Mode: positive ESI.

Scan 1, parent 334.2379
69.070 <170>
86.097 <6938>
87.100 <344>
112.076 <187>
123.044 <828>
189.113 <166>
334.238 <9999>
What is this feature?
Ion C20H32NO3+, likely [M+H]+ of C20H31NO3; structure open. Class: Piperidines. Confidence 0.94. Retention time: 284 s.
Chance of each structure for C20H31NO3 [M+H]+: 0.22 O=C(CCCCCCCCc1ccc(O)c(O)c1)N1CCCCC1 (in silico) | 0.78 something else
Annotated peaks: 334.238: precursor | 123.044: C7H7O2+ | 86.097: C5H12N+

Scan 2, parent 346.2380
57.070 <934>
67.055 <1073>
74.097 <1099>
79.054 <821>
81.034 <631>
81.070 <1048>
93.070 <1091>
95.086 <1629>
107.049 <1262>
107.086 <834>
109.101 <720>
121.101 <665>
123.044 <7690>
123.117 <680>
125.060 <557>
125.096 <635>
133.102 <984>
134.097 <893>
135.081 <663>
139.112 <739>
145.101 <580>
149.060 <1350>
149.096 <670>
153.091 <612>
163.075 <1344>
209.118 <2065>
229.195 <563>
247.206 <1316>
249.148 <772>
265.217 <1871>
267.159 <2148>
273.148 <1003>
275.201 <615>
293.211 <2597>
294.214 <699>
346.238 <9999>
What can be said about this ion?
Ion C21H32NO3+, likely [M+H]+ of C21H31NO3; structure open. Confidence 0.83. Retention time: 291 s.
Chance of each structure for C21H31NO3 [M+H]+: 0.11 CC(C)CNC(=O)C=CC=CCCCCCCc1ccc(O)c(O)c1 (in silico) | 0.89 something else
Annotated peaks: 346.238: precursor | 293.211: C18H29O3+ | 275.201: C18H27O2+ | 273.148: C17H21O3+ | 265.217: C17H29O2+ | 249.148: C15H21O3+ | 247.206: C17H27O+ | 229.195: C17H25+ | 209.118: C12H17O3+ | 163.075: C10H11O2+ | 153.091: C9H13O2+ | 149.096: C10H13O+ | 149.060: C9H9O2+ | 145.101: C11H13+ | 139.112: C9H15O+ | 135.081: C9H11O+ | 134.097: C9H12N+ | 133.102: C10H13+ | 125.096: C8H13O+ | 125.060: C7H9O2+ | 123.117: C9H15+ | 123.044: C7H7O2+ | 121.101: C9H13+ | 109.101: C8H13+ | 107.086: C8H11+ | 107.049: C7H7O+ | 95.086: C7H11+ | 93.070: C7H9+ | 81.070: C6H9+ | 81.034: C5H5O+ | 79.054: C6H7+ | 74.097: C4H12N+ | 67.055: C5H7+ | 57.070: C4H9+

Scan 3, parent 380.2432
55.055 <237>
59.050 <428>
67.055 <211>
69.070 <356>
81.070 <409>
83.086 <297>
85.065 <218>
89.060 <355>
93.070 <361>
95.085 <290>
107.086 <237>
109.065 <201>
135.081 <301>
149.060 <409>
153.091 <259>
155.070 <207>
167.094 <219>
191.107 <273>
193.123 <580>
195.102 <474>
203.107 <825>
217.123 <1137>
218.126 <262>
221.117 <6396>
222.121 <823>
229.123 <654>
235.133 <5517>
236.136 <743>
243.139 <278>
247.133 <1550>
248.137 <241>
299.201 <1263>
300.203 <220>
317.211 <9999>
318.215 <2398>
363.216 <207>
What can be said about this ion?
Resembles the [M+NH4]+ spectrum of methyl (4aR)-5,6-dihydroxy-1,1-dimethyl-7-propan-2-yl-2,3,4,9,10,10a-hexahydrophenanthrene-4a-carboxylate (COC(=O)C12CCCC(C)(C)C1CCc1cc(C(C)C)c(O)c(O)c12, m/z 364.2482); the precursor differs by +O. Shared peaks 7, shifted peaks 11. Ion C21H34NO5+, neutral C21H30O5. The link is tentative. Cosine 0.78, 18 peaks. Retention time: 287 s.
Annotated peaks: 363.216: C21H31O5+ | 317.211: C20H29O3+ | 247.133: C15H19O3+ | 235.133: C14H19O3+ | 221.117: C13H17O3+ | 217.123: C14H17O2+ | 203.107: C13H15O2+ | 195.102: C11H15O3+ | 193.123: C12H17O2+ | 95.085: C7H11+ | 85.065: C5H9O+ | 83.086: C6H11+ | 69.070: C5H9+

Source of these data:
Organism or sample type: Homo sapiens
MS platform: Q Exactive
Study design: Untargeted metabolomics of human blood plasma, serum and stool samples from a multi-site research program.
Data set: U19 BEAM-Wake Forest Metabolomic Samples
